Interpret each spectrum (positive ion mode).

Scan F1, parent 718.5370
95.0818/1169; 96.0866/1220; 109.0990/1004; 151.0802/1093; 153.1346/941; 155.0183/915; 166.1671/788; 168.1098/801; 184.0722/8423; 199.0716/941 "C6H16O5P+"; 239.2338/1639; 240.2470/864; 248.2429/826; 264.1685/813; 265.2526/941 "C18H33O+"; 308.2923/1271 "C20H38NO+"; 313.2744/1804 "C19H37O3+"; 313.9920/813; 327.1955/889 "C21H27O3+"; 329.1832/915; 339.2884/813 "C21H39O3+"; 343.0487/915; 359.1188/851; 379.6821/902; 443.0140/978; 478.3384/1207; 483.7433/889; 504.3496/1080; 540.1338/851; 555.1818/1042; 575.4953/1449; 576.5505/928; 577.5167/10000 "C37H69O4+ (loss of C2H8NO4P)"; 577.5986/1309; 578.5164/6733; 659.3444/1131
Ion formula C39H77NO8P+; adduct and structure open. Retention time: 433 s.

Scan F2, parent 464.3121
98.9834/309; 126.1261/337; 127.9949/323; 140.0674/627; 142.0267/426 "C2H9NO4P+"; 154.8909/374; 155.0091/1506 "C3H8O5P+"; 159.1137/313; 181.0772/309; 192.9686/309; 202.0102/327; 235.1355/318; 253.0513/360; 292.0918/327; 292.2996/10000 "C20H38N+ (loss of C3H9O6P)"; 292.3423/356; 293.3027/1320; 294.3092/486; 310.3092/2423 "C20H40NO+ (loss of C3H7O5P)"; 311.3131/1151; 312.3134/304; 327.2835/412; 390.2752/566 "C20H41NO4P+ (loss of C3H6O2)"; 417.1374/304; 443.1686/332; 446.3008/1122 "C23H45NO5P+ (loss of H2O)"; 447.3022/627; 464.3097/1024 "C23H47NO6P+ precursor"
Ion C23H47NO6P+, likely [M+H]+ of C23H46NO6P; structure open. Class: Glycerophospholipids. Retention time: 381 s.
Ranked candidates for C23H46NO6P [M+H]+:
CCCCCC=CCC=CCCCCCCCCNCCOP(=O)(O)OCC(O)CO (in silico): 0.14
not listed: 0.86

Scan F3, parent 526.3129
98.9846/768 "H4O4P+"; 124.9988/883 "C2H6O4P+"; 155.0099/1199 "C3H8O5P+"; 173.0197/1214 "C3H10O6P+"; 184.0728/10000; 185.0752/760; 267.2694/416 "C18H35O+"; 341.3044/8271 "C21H41O3+ (loss of C3H8NO6P)"; 342.3063/1796; 354.2971/892 "C21H40NO3+ (loss of C3H9O6P)"; 421.2697/436 "C21H42O6P+ (loss of C3H7NO3)"
[M+H]+ of LPS 18:0, C24H48NO9P. Retention time: 400 s.

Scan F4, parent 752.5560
95.0845/546 "C7H11+"; 105.0702/740 "C8H9+"; 107.0858/483 "C8H11+"; 109.1002/469 "C8H13+"; 119.0855/767 "C9H11+"; 129.0528/569; 130.0949/456; 133.1015/776 "C10H13+"; 135.1159/641 "C10H15+"; 143.0875/487; 147.0781/569; 149.1294/596; 157.0990/749; 161.1344/1146; 171.1122/487; 184.0724/1755; 185.0828/478; 189.1645/447 "C14H21+"; 203.1798/1484 "C15H23+"; 204.1845/645; 215.1788/469 "C16H23+"; 266.2854/551 "C18H36N+"; 269.2203/515; 294.3129/1101 "C20H40N+"; 307.2982/1508 "C21H39O+"; 330.2791/930 "C22H36NO+"; 341.3013/469 "C21H41O3+"; 361.2722/10000 "C23H37O3+"; 362.2774/2961; 389.3041/867 "C25H41O3+"; 392.2914/3340; 393.2892/460; 394.2886/465; 466.3284/605 "C23H49NO6P+"; 611.5422/659 "C41H71O3+ (loss of C2H8NO4P)"; 613.5552/537 "C41H73O3+ (loss of C2H6NO4P)"
Ion formula C43H79NO7P+; adduct and structure open. Retention time: 415 s.

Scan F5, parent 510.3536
95.0848/787 "C7H11+"; 98.9861/487; 113.1320/457 "C8H17+"; 123.1173/465 "C9H15+"; 127.1665/457; 131.0034/570; 149.0931/487; 155.0053/510; 169.0247/600 "C4H10O5P+"; 173.0168/997; 177.1613/487; 181.0184/472; 184.0723/735; 184.1043/517; 187.0368/465 "C4H12O6P+"; 216.0612/690 "C5H15NO6P+"; 220.9450/600; 227.0435/480; 229.1269/480; 238.1564/540; 295.2997/862 "C20H39O+"; 296.3127/480; 303.2855/457; 338.3395/1942 "C22H44NO+ (loss of C3H9O6P)"; 339.3410/809; 341.2996/1282; 363.9603/495; 369.3352/10000 "C23H45O3+ (loss of C2H8NO4P)"; 369.3824/525; 370.3396/4558; 371.3409/907; 373.8252/517; 439.1607/502; 449.2907/600; 504.3420/502; 508.0335/465
Ion formula C25H53NO7P+; adduct and structure open. Class: Glycerophospholipids. Retention time: 458 s.

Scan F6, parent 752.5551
93.0671/985; 97.0625/752; 104.1081/731; 117.0665/763; 119.0864/1282 "C9H11+"; 123.1174/2172 "C9H15+"; 133.1006/1536 "C10H13+"; 135.0014/815; 145.1009/985 "C11H13+"; 157.0990/1112; 161.1294/964; 184.0742/4692; 203.1763/2034; 269.2277/784 "C20H29+"; 270.2249/752; 279.2654/964 "C19H35O+"; 294.3122/847 "C20H40N+"; 307.2981/1599 "C21H39O+"; 308.3006/1261; 330.2807/1578 "C22H36NO+"; 331.2812/1038 "C19H39O4+"; 361.2722/10000 "C23H37O3+"; 362.2771/2935; 363.2870/826 "C23H39O3+"; 387.2859/880 "C25H39O3+"; 389.3039/1293 "C25H41O3+"; 392.2913/4778; 393.2953/1642; 407.1850/1377; 510.3571/1038 "C25H53NO7P+"; 577.5136/1398; 609.5296/773; 611.5491/795 "C38H76O3P+ (loss of C5H3NO4)"; 612.5442/1091 "C37H75NO3P+ (loss of C6H4O4)"; 613.5535/805 "C41H73O3+ (loss of C2H6NO4P)"; 752.5583/742 "C43H79NO7P+ precursor"
Ion formula C43H79NO7P+; adduct and structure open. Class: Glycerophospholipids. Retention time: 379 s.

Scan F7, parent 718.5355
104.1056/900 "C5H14NO+"; 122.0676/495; 125.0031/555; 135.1173/930 "C10H15+"; 151.1169/495; 155.0123/480; 184.0726/4688; 185.0786/810; 194.0831/480; 239.2395/1058; 247.2383/1118; 265.2521/945 "C18H33O+"; 282.2789/1118 "C18H36NO+"; 282.3182/458; 308.2934/1388 "C20H38NO+"; 309.1677/675 "C17H25O5+"; 310.3292/630; 336.1888/488; 338.0127/593; 339.2832/600; 340.2566/503; 478.3465/713; 504.3433/608 "C26H51NO6P+"; 530.6686/488; 533.4150/488; 534.3795/675; 544.1792/458; 575.5021/2168 "C37H67O4+ (loss of C2H10NO4P)"; 576.5006/615; 577.5167/10000 "C37H69O4+ (loss of C2H8NO4P)"; 577.6213/503; 578.4501/533 "C31H65NO6P+ (loss of C8H12O2)"; 578.5219/4253; 579.4354/525 "C31H64O7P+ (loss of C8H13NO)"; 579.5200/1927; 684.1839/473
Ion formula C39H77NO8P+; adduct and structure open. Class: Glycerophospholipids. Retention time: 464 s.

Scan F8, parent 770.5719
120.9647/357; 137.1334/381; 146.9806/417; 175.1469/365; 184.0731/10000; 185.0761/476; 195.0014/1035; 339.2937/427; 341.3068/1423; 627.5344/1783 "C41H71O4+ (loss of C2H10NO4P)"; 628.5369/691; 629.5494/2205 "C41H73O4+ (loss of C2H8NO4P)"; 630.5551/1434 "C37H77NO4P+ (loss of C6H4O4)"; 631.5534/645; 723.4956/316
Ion formula C43H81NO8P+; adduct and structure open. Class: Glycerophospholipids. Retention time: 528 s.

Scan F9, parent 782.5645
124.9989/323; 146.9815/1530 "C2H5NaO4P+"; 184.0731/10000; 577.5172/579; 599.5004/899; 600.5019/432; 723.4919/822 "C39H73NaO8P+ (loss of C3H9N)"; 724.4900/312; 782.5621/1104 "C42H82NNaO8P+ precursor"
Ion formula C42H82NNaO8P+; adduct and structure open. Retention time: 419 s.

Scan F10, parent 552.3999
104.1062/2480 "C5H14NO+"; 105.1100/862; 124.9999/1151 "C2H6O4P+"; 125.0193/482; 129.0497/424; 132.9675/439 "C3H2O4P+"; 146.1035/453; 166.0631/575 "C5H13NO3P+"; 173.0136/467; 184.0729/10000; 185.0767/1453; 206.9247/431; 211.9167/662; 219.9034/496; 220.9540/439; 224.9221/439; 229.0699/460; 242.9581/460; 247.9435/862; 258.1104/582; 268.8804/453; 285.9487/884; 295.1917/503; 307.0881/460; 318.1798/539; 321.2471/446; 325.0060/475; 341.3067/439 "C21H41O3+"; 342.3019/431 "C20H40NO3+"; 369.3347/812 "C23H45O3+ (loss of C5H14NO4P)"; 387.2021/611; 453.2138/446; 504.3435/554 "C26H51NO6P+ (loss of C2H8O)"; 534.3904/640 "C28H57NO6P+ (loss of H2O)"; 535.3983/582; 552.4010/3083 "C28H59NO7P+ precursor"
LPC 20:0, C28H58NO7P, [M+H]+; lysophosphatidylcholine by its class-specific fragments. Retention time: 464 s.

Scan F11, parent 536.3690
81.9744/717; 88.9673/816; 98.9871/662; 102.0544/1125 "C4H8NO2+"; 104.1067/2316 "C5H14NO+"; 155.0147/651; 163.0125/728; 166.0639/739 "C12H8N+"; 171.9536/926; 173.0782/1919; 174.0872/662; 184.0735/10000; 218.9257/728; 229.0246/783 "C9H10O5P+"; 231.0083/673; 237.1360/794; 264.2685/1246 "C18H34N+"; 266.2888/706; 280.1230/717; 288.2184/662 "C15H30NO4+"; 297.9505/717; 301.1017/882; 303.8951/739; 320.0545/673; 341.2360/695; 356.2203/771 "C15H35NO6P+ (loss of C12H20O)"; 396.3294/695; 405.3151/673; 435.2372/651; 454.3185/662; 478.3240/937 "C24H49NO6P+ (loss of C3H6O)"; 504.3527/771; 534.3557/1257; 534.3849/1003; 534.8417/1224; 536.3717/2756 "C27H55NO7P+ precursor"
LPC 19:1, C27H54NO7P, [M+H]+; lysophosphatidylcholine by its class-specific fragments. Double-bond position and branching are not determined. Retention time: 399 s.

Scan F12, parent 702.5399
95.0489/495 "C6H7O+"; 95.0874/624; 104.1015/473; 109.0979/638; 125.0037/430; 135.1167/768 "C10H15+"; 139.1132/710; 141.0730/495; 155.0071/667; 173.8774/430; 181.0826/438; 184.0728/10000; 185.0779/1169; 186.0773/459; 264.2716/545; 265.2538/595 "C18H33O+"; 266.2870/1270; 267.2661/567 "C18H35O+"; 279.2690/883 "C19H35O+"; 280.2695/473; 308.2979/660; 308.9544/538; 313.2739/925 "C19H37O3+"; 316.2820/466 "C18H38NO3+"; 339.2901/5142 "C21H39O3+"; 340.2910/2152; 347.1771/459; 350.2208/473; 364.2642/1414 "C25H34NO+"; 375.3086/509; 376.7866/445; 390.2802/438; 436.2912/445; 438.3031/581; 561.5167/638; 563.5208/588
Ion formula C39H77NO7P+; adduct and structure open. Class: Glycerophospholipids. Retention time: 482 s.

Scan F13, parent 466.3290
155.0103/1151 "C3H8O5P+"; 294.3156/10000 "C20H40N+ (loss of C3H9O6P)"; 295.3188/2556; 312.3256/2788 "C20H42NO+ (loss of C3H7O5P)"; 313.3278/815; 392.2899/635 "C20H43NO4P+ (loss of C3H6O2)"; 448.3178/735 "C23H47NO5P+ (loss of H2O)"; 466.3271/1277 "C23H49NO6P+ precursor"
Ion formula C23H49NO6P+; adduct and structure open. Class: Glycerophospholipids. Retention time: 421 s.

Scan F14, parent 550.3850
104.1057/1984 "C5H14NO+"; 124.9998/619 "C2H6O4P+"; 184.0730/10000; 185.0752/1094; 258.1107/512; 367.3206/452 "C23H43O3+ (loss of C5H14NO4P)"; 532.3726/354; 550.3851/2695 "C28H57NO7P+ precursor"
Lipid: LPC 20:1 (C28H56NO7P, [M+H]+). Retention time: 421 s.

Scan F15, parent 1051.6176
106.0488/1143 "C3H8NO3+"; 155.0089/840; 173.0199/324; 184.0731/391; 260.0520/550 "C6H15NO8P+"; 267.2650/573; 341.3040/10000 "C21H41O3+"; 342.3059/2676; 354.2977/1388 "C21H40NO3+"; 355.3051/330; 421.2698/3896; 422.2744/665; 508.3008/2751; 509.3074/625; 526.3107/4265; 527.3162/1433
Ion formula C48H97N2O18P2+; adduct and structure open. Class: Glycerophospholipids. Retention time: 396 s.

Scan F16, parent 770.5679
109.0974/317; 123.0799/322; 146.9796/584; 163.1485/309; 164.0077/409; 173.1354/319; 184.0730/10000; 185.0774/382; 195.0025/412; 203.1813/756; 267.2660/377; 341.3028/1105 "C21H41O3+"; 342.3101/586; 587.4979/432; 627.5327/1587 "C41H71O4+ (loss of C2H10NO4P)"; 628.5363/1015 "C37H75NO4P+ (loss of C6H6O4)"; 629.5460/3044 "C41H73O4+ (loss of C2H8NO4P)"; 630.5511/1427; 631.5535/529
Ion formula C43H81NO8P+; adduct and structure open. Class: Glycerophospholipids. Retention time: 561 s.

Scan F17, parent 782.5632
146.9810/1379 "C2H5NaO4P+"; 184.0733/10000; 577.5212/535; 599.4982/598; 600.5021/402; 723.4919/884 "C39H73NaO8P+ (loss of C3H9N)"; 724.4979/323; 782.5632/1255 "C42H82NNaO8P+ precursor"
Ion formula C42H82NNaO8P+; adduct and structure open. Retention time: 388 s.

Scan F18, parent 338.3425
93.0677/2749; 95.0854/2947 "C7H11+"; 97.0640/2942 "C6H9O+"; 97.1007/4287 "C7H13+"; 100.0751/1858 "C5H10NO+"; 107.0845/6396 "C8H11+"; 109.1003/6626 "C8H13+"; 111.0793/3855 "C7H11O+"; 111.1164/3279 "C8H15+"; 114.0907/3967 "C6H12NO+"; 121.1010/4580 "C9H13+"; 123.1157/2087 "C9H15+"; 125.0945/2045 "C8H13O+"; 128.1064/3167 "C7H14NO+"; 135.1156/10000 "C10H15+"; 139.1117/3315 "C9H15O+ (loss of C13H29N)"; 142.1218/2263 "C8H16NO+ (loss of C14H28)"; 149.1321/5889 "C11H17+ (loss of C11H27NO)"; 153.1270/3140 "C10H17O+ (loss of C12H27N)"; 156.1374/1682 "C9H18NO+ (loss of C13H26)"; 163.1485/4355 "C12H19+ (loss of C10H25NO)"; 170.1540/1628 "C10H20NO+ (loss of C12H24)"; 177.1629/2296 "C13H21+ (loss of C9H23NO)"; 181.1565/1361; 184.1686/1847 "C11H22NO+ (loss of C11H22)"; 191.1790/2323; 192.1816/1127; 198.1870/1538; 205.1957/1676; 233.2267/1500; 240.2338/1633; 282.2757/1148; 296.3272/1714; 303.3054/4697 "C22H39+ (loss of H2O + NH3)"; 321.3128/3450 "C22H41O+ (loss of NH3)"; 338.3409/7715 "C22H44NO+ precursor"
Ion formula C22H44NO+; adduct and structure open. Class: Fatty Acyls. Retention time: 635 s.

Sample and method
Sample origin: Homo sapiens
Mass spectrometer: maXis
Material: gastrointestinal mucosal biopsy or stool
Method: organic extract, maXis
Data set: Human dataset
Tags: Human, Gastrointestinal tract
